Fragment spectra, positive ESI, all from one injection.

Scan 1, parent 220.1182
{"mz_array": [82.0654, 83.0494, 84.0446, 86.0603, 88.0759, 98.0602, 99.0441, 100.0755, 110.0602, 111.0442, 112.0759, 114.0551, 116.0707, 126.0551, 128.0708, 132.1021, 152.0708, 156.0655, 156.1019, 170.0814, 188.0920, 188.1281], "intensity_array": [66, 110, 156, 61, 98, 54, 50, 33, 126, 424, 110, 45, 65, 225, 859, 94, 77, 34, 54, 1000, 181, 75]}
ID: Ion formula C9H18NO5+; adduct and structure open. Likely class: Organooxygen compounds. Estimated probability 1.00. tR 87 s.
Fragment ions: m/z 188.0920 C8H14NO4+ | m/z 170.0814 C8H12NO3+ | m/z 156.1019 C8H14NO2+ | m/z 152.0708 C8H10NO2+ | m/z 132.1021 C6H14NO2+ | m/z 128.0708 C6H10NO2+ | m/z 126.0551 C6H8NO2+ | m/z 116.0707 C5H10NO2+ | m/z 114.0551 C5H8NO2+ | m/z 112.0759 C6H10NO+ | m/z 111.0442 C6H7O2+ | m/z 110.0602 C6H8NO+ | m/z 99.0441 C5H7O2+ | m/z 98.0602 C5H8NO+ | m/z 88.0759 C4H10NO+ | m/z 86.0603 C4H8NO+ | m/z 84.0446 C4H6NO+ | m/z 83.0494 C5H7O+ | m/z 82.0654 C5H8N+

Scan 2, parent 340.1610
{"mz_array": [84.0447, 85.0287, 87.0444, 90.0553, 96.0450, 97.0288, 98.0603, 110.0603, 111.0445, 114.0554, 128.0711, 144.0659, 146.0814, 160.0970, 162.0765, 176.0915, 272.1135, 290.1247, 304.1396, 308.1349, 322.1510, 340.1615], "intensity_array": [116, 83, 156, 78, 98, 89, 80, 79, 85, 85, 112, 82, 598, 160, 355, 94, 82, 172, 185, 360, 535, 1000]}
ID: Ion formula C13H26NO9+; adduct and structure open. Estimated probability 0.99. tR 52 s.
Fragment ions: m/z 340.1615 C13H26NO9+ precursor | m/z 322.1510 C13H24NO8+ | m/z 308.1349 C12H22NO8+ | m/z 304.1396 C13H22NO7+ | m/z 290.1247 C12H20NO7+ | m/z 272.1135 C12H18NO6+ | m/z 176.0915 C7H14NO4+ | m/z 162.0765 C6H12NO4+ | m/z 160.0970 C7H14NO3+ | m/z 146.0814 C6H12NO3+ | m/z 144.0659 C6H10NO3+ | m/z 128.0711 C6H10NO2+ | m/z 114.0554 C5H8NO2+ | m/z 111.0445 C6H7O2+ | m/z 110.0603 C6H8NO+ | m/z 98.0603 C5H8NO+ | m/z 97.0288 C5H5O2+ | m/z 96.0450 C5H6NO+ | m/z 90.0553 C3H8NO2+ | m/z 87.0444 C4H7O2+ | m/z 85.0287 C4H5O2+ | m/z 84.0447 C4H6NO+

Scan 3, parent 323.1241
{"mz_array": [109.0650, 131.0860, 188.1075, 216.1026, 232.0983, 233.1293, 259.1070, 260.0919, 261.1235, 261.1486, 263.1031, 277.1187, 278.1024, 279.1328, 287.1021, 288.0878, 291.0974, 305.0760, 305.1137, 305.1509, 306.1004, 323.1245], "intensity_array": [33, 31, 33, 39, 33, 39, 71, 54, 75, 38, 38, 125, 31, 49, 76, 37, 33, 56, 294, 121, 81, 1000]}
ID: Ion formula C15H19N2O6+; adduct and structure open. Estimated probability 0.99. tR 110 s.
Fragment ions: m/z 323.1245 C15H19N2O6+ precursor | m/z 305.1137 C15H17N2O5+ | m/z 291.0974 C14H15N2O5+ | m/z 288.0878 C15H14NO5+ | m/z 287.1021 C15H15N2O4+ | m/z 278.1024 C14H16NO5+ | m/z 277.1187 C14H17N2O4+ | m/z 263.1031 C13H15N2O4+ | m/z 261.1235 C14H17N2O3+ | m/z 260.0919 C14H14NO4+ | m/z 233.1293 C13H17N2O2+ | m/z 216.1026 C13H14NO2+ | m/z 188.1075 C12H14NO+ | m/z 131.0860 C10H11+ | m/z 109.0650 C7H9O+

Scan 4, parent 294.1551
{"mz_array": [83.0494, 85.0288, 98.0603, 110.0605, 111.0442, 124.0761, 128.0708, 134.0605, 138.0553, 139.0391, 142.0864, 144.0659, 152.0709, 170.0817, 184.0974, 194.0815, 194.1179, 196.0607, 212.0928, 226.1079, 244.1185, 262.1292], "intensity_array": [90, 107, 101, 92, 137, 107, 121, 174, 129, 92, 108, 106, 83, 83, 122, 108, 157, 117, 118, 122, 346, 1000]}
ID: Ion formula C12H24NO7+; adduct and structure open. Likely class: Organooxygen compounds. Estimated probability 1.00. tR 74 s.
Fragment ions: m/z 262.1292 C11H20NO6+ | m/z 244.1185 C11H18NO5+ | m/z 226.1079 C11H16NO4+ | m/z 212.0928 C10H14NO4+ | m/z 196.0607 C9H10NO4+ | m/z 194.1179 C11H16NO2+ | m/z 194.0815 C10H12NO3+ | m/z 184.0974 C9H14NO3+ | m/z 152.0709 C8H10NO2+ | m/z 144.0659 C6H10NO3+ | m/z 142.0864 C7H12NO2+ | m/z 139.0391 C7H7O3+ | m/z 138.0553 C7H8NO2+ | m/z 134.0605 C8H8NO+ | m/z 128.0708 C6H10NO2+ | m/z 124.0761 C7H10NO+ | m/z 111.0442 C6H7O2+ | m/z 110.0605 C6H8NO+ | m/z 98.0603 C5H8NO+ | m/z 85.0288 C4H5O2+ | m/z 83.0494 C5H7O+

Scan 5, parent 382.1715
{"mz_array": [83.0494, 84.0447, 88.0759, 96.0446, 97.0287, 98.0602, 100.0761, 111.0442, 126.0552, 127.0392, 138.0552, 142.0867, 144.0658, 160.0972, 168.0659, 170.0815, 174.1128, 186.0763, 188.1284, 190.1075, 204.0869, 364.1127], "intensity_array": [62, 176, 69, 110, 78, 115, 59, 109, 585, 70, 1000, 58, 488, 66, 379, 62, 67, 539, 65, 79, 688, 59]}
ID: Likely formula C15H27NO10 ([M+H]+, ion C15H28NO10+). Estimated probability 0.98. tR 62 s.
Fragment ions: m/z 204.0869 C8H14NO5+ | m/z 190.1075 C8H16NO4+ | m/z 188.1284 C9H18NO3+ | m/z 186.0763 C8H12NO4+ | m/z 174.1128 C8H16NO3+ | m/z 170.0815 C8H12NO3+ | m/z 168.0659 C8H10NO3+ | m/z 160.0972 C7H14NO3+ | m/z 144.0658 C6H10NO3+ | m/z 142.0867 C7H12NO2+ | m/z 138.0552 C7H8NO2+ | m/z 127.0392 C6H7O3+ | m/z 126.0552 C6H8NO2+ | m/z 111.0442 C6H7O2+ | m/z 100.0761 C5H10NO+ | m/z 98.0602 C5H8NO+ | m/z 97.0287 C5H5O2+ | m/z 96.0446 C5H6NO+ | m/z 88.0759 C4H10NO+ | m/z 84.0447 C4H6NO+ | m/z 83.0494 C5H7O+

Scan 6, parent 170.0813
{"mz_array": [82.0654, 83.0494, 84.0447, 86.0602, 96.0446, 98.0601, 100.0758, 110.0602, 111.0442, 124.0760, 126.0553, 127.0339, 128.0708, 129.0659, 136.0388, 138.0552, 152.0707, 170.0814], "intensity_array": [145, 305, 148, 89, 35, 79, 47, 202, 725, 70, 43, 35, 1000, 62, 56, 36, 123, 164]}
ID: Ion formula C8H12NO3+; adduct and structure open. May be an in-source fragment. Estimated probability 1.00. tR 85 s.
Fragment ions: m/z 170.0814 C8H12NO3+ precursor | m/z 152.0707 C8H10NO2+ | m/z 136.0388 C7H6NO2+ | m/z 128.0708 C6H10NO2+ | m/z 126.0553 C6H8NO2+ | m/z 124.0760 C7H10NO+ | m/z 111.0442 C6H7O2+ | m/z 110.0602 C6H8NO+ | m/z 100.0758 C5H10NO+ | m/z 98.0601 C5H8NO+ | m/z 86.0602 C4H8NO+ | m/z 84.0447 C4H6NO+ | m/z 83.0494 C5H7O+ | m/z 82.0654 C5H8N+

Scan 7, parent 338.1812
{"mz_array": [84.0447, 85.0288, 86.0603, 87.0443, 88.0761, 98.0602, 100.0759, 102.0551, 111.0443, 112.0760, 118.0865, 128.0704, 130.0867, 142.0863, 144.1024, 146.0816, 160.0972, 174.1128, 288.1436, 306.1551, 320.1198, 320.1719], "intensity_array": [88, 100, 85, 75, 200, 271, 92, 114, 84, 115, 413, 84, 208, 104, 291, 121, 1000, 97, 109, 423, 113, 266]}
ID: Ion formula C14H28NO8+; adduct and structure open. Estimated probability 1.00. tR 76 s.
Fragment ions: m/z 320.1719 C14H26NO7+ | m/z 306.1551 C13H24NO7+ | m/z 174.1128 C8H16NO3+ | m/z 160.0972 C7H14NO3+ | m/z 146.0816 C6H12NO3+ | m/z 144.1024 C7H14NO2+ | m/z 142.0863 C7H12NO2+ | m/z 130.0867 C6H12NO2+ | m/z 128.0704 C6H10NO2+ | m/z 118.0865 C5H12NO2+ | m/z 112.0760 C6H10NO+ | m/z 111.0443 C6H7O2+ | m/z 102.0551 C4H8NO2+ | m/z 100.0759 C5H10NO+ | m/z 98.0602 C5H8NO+ | m/z 88.0761 C4H10NO+ | m/z 87.0443 C4H7O2+ | m/z 86.0603 C4H8NO+ | m/z 85.0288 C4H5O2+ | m/z 84.0447 C4H6NO+

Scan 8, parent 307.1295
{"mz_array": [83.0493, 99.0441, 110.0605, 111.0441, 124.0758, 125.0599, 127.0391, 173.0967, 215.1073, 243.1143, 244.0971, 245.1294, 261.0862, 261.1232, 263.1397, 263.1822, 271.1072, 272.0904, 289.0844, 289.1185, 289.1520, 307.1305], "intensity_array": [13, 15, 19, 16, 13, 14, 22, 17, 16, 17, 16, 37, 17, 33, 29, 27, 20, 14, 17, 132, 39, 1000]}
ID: Ion formula C15H19N2O5+; adduct and structure open. Estimated probability 1.00. tR 95 s.
Fragment ions: m/z 307.1305 C15H19N2O5+ precursor | m/z 289.1185 C15H17N2O4+ | m/z 271.1072 C15H15N2O3+ | m/z 263.1397 C14H19N2O3+ | m/z 261.1232 C14H17N2O3+ | m/z 245.1294 C14H17N2O2+ | m/z 244.0971 C14H14NO3+ | m/z 215.1073 C14H15O2+ | m/z 173.0967 C12H13O+ | m/z 127.0391 C6H7O3+ | m/z 125.0599 C7H9O2+ | m/z 124.0758 C7H10NO+ | m/z 111.0441 C6H7O2+ | m/z 110.0605 C6H8NO+ | m/z 99.0441 C5H7O2+ | m/z 83.0493 C5H7O+

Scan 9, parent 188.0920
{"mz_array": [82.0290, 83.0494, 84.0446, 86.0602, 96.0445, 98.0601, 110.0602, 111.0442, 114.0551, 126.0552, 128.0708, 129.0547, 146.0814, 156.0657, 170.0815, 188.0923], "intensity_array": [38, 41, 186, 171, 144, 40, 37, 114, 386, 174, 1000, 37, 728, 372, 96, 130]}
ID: Ion formula C8H14NO4+; adduct and structure open. Estimated probability 1.00. tR 94 s.
Fragment ions: m/z 188.0923 C8H14NO4+ precursor | m/z 170.0815 C8H12NO3+ | m/z 156.0657 C7H10NO3+ | m/z 146.0814 C6H12NO3+ | m/z 128.0708 C6H10NO2+ | m/z 126.0552 C6H8NO2+ | m/z 114.0551 C5H8NO2+ | m/z 111.0442 C6H7O2+ | m/z 96.0445 C5H6NO+ | m/z 86.0602 C4H8NO+ | m/z 84.0446 C4H6NO+ | m/z 83.0494 C5H7O+

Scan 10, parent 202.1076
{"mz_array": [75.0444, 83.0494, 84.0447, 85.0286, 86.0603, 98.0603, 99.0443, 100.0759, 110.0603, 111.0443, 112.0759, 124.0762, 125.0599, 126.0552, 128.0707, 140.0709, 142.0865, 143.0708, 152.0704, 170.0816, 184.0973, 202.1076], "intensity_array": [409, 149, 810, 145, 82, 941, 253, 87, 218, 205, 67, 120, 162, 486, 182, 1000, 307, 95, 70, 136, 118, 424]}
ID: Ion formula C9H16NO4+; adduct and structure open. Estimated probability 1.00. tR 107 s.
Fragment ions: m/z 202.1076 C9H16NO4+ precursor | m/z 184.0973 C9H14NO3+ | m/z 170.0816 C8H12NO3+ | m/z 152.0704 C8H10NO2+ | m/z 143.0708 C7H11O3+ | m/z 142.0865 C7H12NO2+ | m/z 140.0709 C7H10NO2+ | m/z 128.0707 C6H10NO2+ | m/z 126.0552 C6H8NO2+ | m/z 125.0599 C7H9O2+ | m/z 124.0762 C7H10NO+ | m/z 112.0759 C6H10NO+ | m/z 111.0443 C6H7O2+ | m/z 110.0603 C6H8NO+ | m/z 100.0759 C5H10NO+ | m/z 99.0443 C5H7O2+ | m/z 98.0603 C5H8NO+ | m/z 86.0603 C4H8NO+ | m/z 85.0286 C4H5O2+ | m/z 84.0447 C4H6NO+ | m/z 83.0494 C5H7O+ | m/z 75.0444 C3H7O2+

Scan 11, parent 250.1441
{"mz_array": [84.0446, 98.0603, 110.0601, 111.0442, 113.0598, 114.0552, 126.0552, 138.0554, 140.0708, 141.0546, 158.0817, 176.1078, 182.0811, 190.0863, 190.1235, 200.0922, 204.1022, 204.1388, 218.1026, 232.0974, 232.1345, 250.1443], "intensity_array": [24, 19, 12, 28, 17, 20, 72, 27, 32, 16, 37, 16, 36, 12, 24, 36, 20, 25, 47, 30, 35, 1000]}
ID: Ion formula C14H20NO3+; adduct and structure open. Estimated probability 1.00. tR 92 s.
Fragment ions: m/z 250.1443 C14H20NO3+ precursor | m/z 232.1345 C14H18NO2+ | m/z 204.1388 C13H18NO+ | m/z 204.1022 C12H14NO2+ | m/z 190.1235 C12H16NO+ | m/z 190.0863 C11H12NO2+ | m/z 182.0811 C9H12NO3+ | m/z 176.1078 C11H14NO+ | m/z 158.0817 C7H12NO3+ | m/z 141.0546 C7H9O3+ | m/z 140.0708 C7H10NO2+ | m/z 138.0554 C7H8NO2+ | m/z 126.0552 C6H8NO2+ | m/z 114.0552 C5H8NO2+ | m/z 113.0598 C6H9O2+ | m/z 111.0442 C6H7O2+ | m/z 110.0601 C6H8NO+ | m/z 98.0603 C5H8NO+ | m/z 84.0446 C4H6NO+

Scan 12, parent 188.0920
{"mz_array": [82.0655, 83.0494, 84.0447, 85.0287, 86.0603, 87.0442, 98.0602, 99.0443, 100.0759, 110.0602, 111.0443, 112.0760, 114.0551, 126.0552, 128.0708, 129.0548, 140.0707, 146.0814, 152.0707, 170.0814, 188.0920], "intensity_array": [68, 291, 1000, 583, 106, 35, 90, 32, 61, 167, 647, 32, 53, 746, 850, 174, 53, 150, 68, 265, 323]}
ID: Ion formula C8H14NO4+; adduct and structure open. May be an in-source fragment. Estimated probability 1.00. tR 59 s.
Fragment ions: m/z 188.0920 C8H14NO4+ precursor | m/z 170.0814 C8H12NO3+ | m/z 152.0707 C8H10NO2+ | m/z 146.0814 C6H12NO3+ | m/z 140.0707 C7H10NO2+ | m/z 129.0548 C6H9O3+ | m/z 128.0708 C6H10NO2+ | m/z 126.0552 C6H8NO2+ | m/z 114.0551 C5H8NO2+ | m/z 111.0443 C6H7O2+ | m/z 110.0602 C6H8NO+ | m/z 100.0759 C5H10NO+ | m/z 98.0602 C5H8NO+ | m/z 86.0603 C4H8NO+ | m/z 85.0287 C4H5O2+ | m/z 84.0447 C4H6NO+ | m/z 83.0494 C5H7O+ | m/z 82.0655 C5H8N+

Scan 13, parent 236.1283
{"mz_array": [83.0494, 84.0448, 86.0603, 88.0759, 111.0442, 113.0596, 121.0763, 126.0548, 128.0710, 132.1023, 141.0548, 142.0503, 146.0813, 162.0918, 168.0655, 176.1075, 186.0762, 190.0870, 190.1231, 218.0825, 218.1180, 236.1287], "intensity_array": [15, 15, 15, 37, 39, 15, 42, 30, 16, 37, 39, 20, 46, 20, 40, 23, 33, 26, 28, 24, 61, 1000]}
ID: Ion formula C13H18NO3+; adduct and structure open. Estimated probability 0.99. tR 91 s.
Fragment ions: m/z 236.1287 C13H18NO3+ precursor | m/z 218.1180 C13H16NO2+ | m/z 190.1231 C12H16NO+ | m/z 190.0870 C11H12NO2+ | m/z 176.1075 C11H14NO+ | m/z 168.0655 C8H10NO3+ | m/z 162.0918 C10H12NO+ | m/z 146.0813 C6H12NO3+ | m/z 142.0503 C6H8NO3+ | m/z 141.0548 C7H9O3+ | m/z 132.1023 C6H14NO2+ | m/z 128.0710 C6H10NO2+ | m/z 126.0548 C6H8NO2+ | m/z 113.0596 C6H9O2+ | m/z 111.0442 C6H7O2+ | m/z 88.0759 C4H10NO+ | m/z 86.0603 C4H8NO+ | m/z 84.0448 C4H6NO+ | m/z 83.0494 C5H7O+

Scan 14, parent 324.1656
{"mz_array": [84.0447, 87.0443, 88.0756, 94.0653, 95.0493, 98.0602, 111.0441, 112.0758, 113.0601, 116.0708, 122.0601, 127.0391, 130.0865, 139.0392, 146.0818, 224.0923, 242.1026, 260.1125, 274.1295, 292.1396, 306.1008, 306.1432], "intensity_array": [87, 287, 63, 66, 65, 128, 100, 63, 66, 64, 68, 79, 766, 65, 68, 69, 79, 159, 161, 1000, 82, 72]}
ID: Likely formula C13H25NO8 ([M+H]+, ion C13H26NO8+). Estimated probability 0.97. tR 82 s.
Fragment ions: m/z 292.1396 C12H22NO7+ | m/z 274.1295 C12H20NO6+ | m/z 260.1125 C11H18NO6+ | m/z 242.1026 C11H16NO5+ | m/z 224.0923 C11H14NO4+ | m/z 146.0818 C6H12NO3+ | m/z 139.0392 C7H7O3+ | m/z 130.0865 C6H12NO2+ | m/z 127.0391 C6H7O3+ | m/z 122.0601 C7H8NO+ | m/z 116.0708 C5H10NO2+ | m/z 113.0601 C6H9O2+ | m/z 112.0758 C6H10NO+ | m/z 111.0441 C6H7O2+ | m/z 98.0602 C5H8NO+ | m/z 95.0493 C6H7O+ | m/z 94.0653 C6H8N+ | m/z 88.0756 C4H10NO+ | m/z 87.0443 C4H7O2+ | m/z 84.0447 C4H6NO+

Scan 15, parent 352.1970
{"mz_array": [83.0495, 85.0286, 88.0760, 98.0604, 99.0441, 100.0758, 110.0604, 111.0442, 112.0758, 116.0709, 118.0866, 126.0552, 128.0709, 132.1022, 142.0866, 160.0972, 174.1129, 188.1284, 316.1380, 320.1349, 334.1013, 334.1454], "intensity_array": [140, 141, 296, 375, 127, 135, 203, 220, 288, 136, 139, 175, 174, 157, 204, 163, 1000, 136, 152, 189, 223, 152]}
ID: Tentative composition C15H30NO8+. Estimated probability 0.57. tR 63 s.
Fragment ions: m/z 188.1284 C9H18NO3+ | m/z 174.1129 C8H16NO3+ | m/z 160.0972 C7H14NO3+ | m/z 142.0866 C7H12NO2+ | m/z 132.1022 C6H14NO2+ | m/z 128.0709 C6H10NO2+ | m/z 126.0552 C6H8NO2+ | m/z 118.0866 C5H12NO2+ | m/z 116.0709 C5H10NO2+ | m/z 112.0758 C6H10NO+ | m/z 111.0442 C6H7O2+ | m/z 110.0604 C6H8NO+ | m/z 100.0758 C5H10NO+ | m/z 99.0441 C5H7O2+ | m/z 98.0604 C5H8NO+ | m/z 88.0760 C4H10NO+ | m/z 85.0286 C4H5O2+ | m/z 83.0495 C5H7O+

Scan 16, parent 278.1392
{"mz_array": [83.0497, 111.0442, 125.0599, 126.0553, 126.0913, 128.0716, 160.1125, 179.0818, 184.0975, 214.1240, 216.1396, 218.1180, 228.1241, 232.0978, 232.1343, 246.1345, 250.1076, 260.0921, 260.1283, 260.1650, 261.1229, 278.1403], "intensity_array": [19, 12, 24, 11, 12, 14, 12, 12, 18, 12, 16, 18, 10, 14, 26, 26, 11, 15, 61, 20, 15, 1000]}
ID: Ion formula C15H20NO4+; adduct and structure open. Estimated probability 1.00. tR 101 s.
Fragment ions: m/z 278.1403 C15H20NO4+ precursor | m/z 260.1283 C15H18NO3+ | m/z 250.1076 C13H16NO4+ | m/z 232.1343 C14H18NO2+ | m/z 232.0978 C13H14NO3+ | m/z 228.1241 C11H18NO4+ | m/z 218.1180 C13H16NO2+ | m/z 216.1396 C14H18NO+ | m/z 214.1240 C14H16NO+ | m/z 184.0975 C9H14NO3+ | m/z 160.1125 C11H14N+ | m/z 128.0716 C6H10NO2+ | m/z 126.0913 C7H12NO+ | m/z 126.0553 C6H8NO2+ | m/z 125.0599 C7H9O2+ | m/z 111.0442 C6H7O2+ | m/z 83.0497 C5H7O+

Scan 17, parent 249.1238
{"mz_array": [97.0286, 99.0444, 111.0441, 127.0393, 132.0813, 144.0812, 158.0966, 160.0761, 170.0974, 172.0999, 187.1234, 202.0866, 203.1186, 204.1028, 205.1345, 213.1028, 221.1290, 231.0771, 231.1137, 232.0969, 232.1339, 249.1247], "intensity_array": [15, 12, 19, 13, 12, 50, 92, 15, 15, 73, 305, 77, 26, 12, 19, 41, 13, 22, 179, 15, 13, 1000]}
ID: Ion formula C13H17N2O3+; adduct and structure open. Estimated probability 1.00. tR 104 s.
Fragment ions: m/z 249.1247 C13H17N2O3+ precursor | m/z 232.0969 C13H14NO3+ | m/z 231.1137 C13H15N2O2+ | m/z 221.1290 C12H17N2O2+ | m/z 213.1028 C13H13N2O+ | m/z 205.1345 C12H17N2O+ | m/z 204.1028 C12H14NO2+ | m/z 203.1186 C12H15N2O+ | m/z 202.0866 C12H12NO2+ | m/z 187.1234 C12H15N2+ | m/z 172.0999 C11H12N2+• | m/z 170.0974 C12H12N+ | m/z 160.0761 C10H10NO+ | m/z 158.0966 C11H12N+ | m/z 144.0812 C10H10N+ | m/z 127.0393 C6H7O3+ | m/z 111.0441 C6H7O2+ | m/z 97.0286 C5H5O2+

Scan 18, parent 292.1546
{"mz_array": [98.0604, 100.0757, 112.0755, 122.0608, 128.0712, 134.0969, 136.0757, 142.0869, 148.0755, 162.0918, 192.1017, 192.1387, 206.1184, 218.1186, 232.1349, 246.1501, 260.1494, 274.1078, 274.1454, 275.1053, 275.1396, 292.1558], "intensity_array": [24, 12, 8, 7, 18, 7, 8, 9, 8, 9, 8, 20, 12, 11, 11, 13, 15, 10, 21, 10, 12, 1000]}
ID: Ion formula C16H22NO4+; adduct and structure open. Estimated probability 0.98. tR 95 s.
Fragment ions: m/z 292.1558 C16H22NO4+ precursor | m/z 246.1501 C15H20NO2+ | m/z 218.1186 C13H16NO2+ | m/z 206.1184 C12H16NO2+ | m/z 192.1387 C12H18NO+ | m/z 192.1017 C11H14NO2+ | m/z 162.0918 C10H12NO+ | m/z 148.0755 C9H10NO+ | m/z 142.0869 C7H12NO2+ | m/z 136.0757 C8H10NO+ | m/z 134.0969 C9H12N+ | m/z 128.0712 C6H10NO2+ | m/z 122.0608 C7H8NO+ | m/z 112.0755 C6H10NO+ | m/z 100.0757 C5H10NO+ | m/z 98.0604 C5H8NO+

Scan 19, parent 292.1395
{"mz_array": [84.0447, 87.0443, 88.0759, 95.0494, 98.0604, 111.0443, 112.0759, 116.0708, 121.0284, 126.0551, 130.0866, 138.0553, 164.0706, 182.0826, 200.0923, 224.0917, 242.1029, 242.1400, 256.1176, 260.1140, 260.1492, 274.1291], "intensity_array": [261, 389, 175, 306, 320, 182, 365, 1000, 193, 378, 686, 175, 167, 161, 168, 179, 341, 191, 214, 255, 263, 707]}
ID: Ion formula C12H22NO7+; adduct and structure open. Estimated probability 0.99. tR 62 s.
Fragment ions: m/z 274.1291 C12H20NO6+ | m/z 260.1140 C11H18NO6+ | m/z 256.1176 C12H18NO5+ | m/z 242.1029 C11H16NO5+ | m/z 224.0917 C11H14NO4+ | m/z 200.0923 C9H14NO4+ | m/z 164.0706 C9H10NO2+ | m/z 138.0553 C7H8NO2+ | m/z 130.0866 C6H12NO2+ | m/z 126.0551 C6H8NO2+ | m/z 121.0284 C7H5O2+ | m/z 116.0708 C5H10NO2+ | m/z 112.0759 C6H10NO+ | m/z 111.0443 C6H7O2+ | m/z 98.0604 C5H8NO+ | m/z 95.0494 C6H7O+ | m/z 88.0759 C4H10NO+ | m/z 87.0443 C4H7O2+ | m/z 84.0447 C4H6NO+

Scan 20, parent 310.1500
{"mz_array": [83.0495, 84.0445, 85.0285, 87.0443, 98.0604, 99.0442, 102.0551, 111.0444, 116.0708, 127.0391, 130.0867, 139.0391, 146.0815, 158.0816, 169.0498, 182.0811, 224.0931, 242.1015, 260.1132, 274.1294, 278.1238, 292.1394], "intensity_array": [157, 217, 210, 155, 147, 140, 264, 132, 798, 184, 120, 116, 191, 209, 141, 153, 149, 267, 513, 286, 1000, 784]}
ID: Ion formula C12H24NO8+; adduct and structure open. Likely class: Organooxygen compounds. Estimated probability 1.00. tR 58 s.
Fragment ions: m/z 292.1394 C12H22NO7+ | m/z 278.1238 C11H20NO7+ | m/z 274.1294 C12H20NO6+ | m/z 260.1132 C11H18NO6+ | m/z 224.0931 C11H14NO4+ | m/z 182.0811 C9H12NO3+ | m/z 169.0498 C8H9O4+ | m/z 158.0816 C7H12NO3+ | m/z 146.0815 C6H12NO3+ | m/z 139.0391 C7H7O3+ | m/z 130.0867 C6H12NO2+ | m/z 127.0391 C6H7O3+ | m/z 116.0708 C5H10NO2+ | m/z 111.0444 C6H7O2+ | m/z 102.0551 C4H8NO2+ | m/z 99.0442 C5H7O2+ | m/z 98.0604 C5H8NO+ | m/z 87.0443 C4H7O2+ | m/z 85.0285 C4H5O2+ | m/z 84.0445 C4H6NO+ | m/z 83.0495 C5H7O+

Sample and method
Source given for the study: environmental samples
MS platform: Q Exactive
Preparation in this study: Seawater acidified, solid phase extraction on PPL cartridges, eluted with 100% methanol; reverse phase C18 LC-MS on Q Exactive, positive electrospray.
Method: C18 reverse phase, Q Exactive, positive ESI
Extract: solid phase extraction (PPL), methanol
Material: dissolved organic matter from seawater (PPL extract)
Project: Lab ETNP 2017 and 2018
Accession: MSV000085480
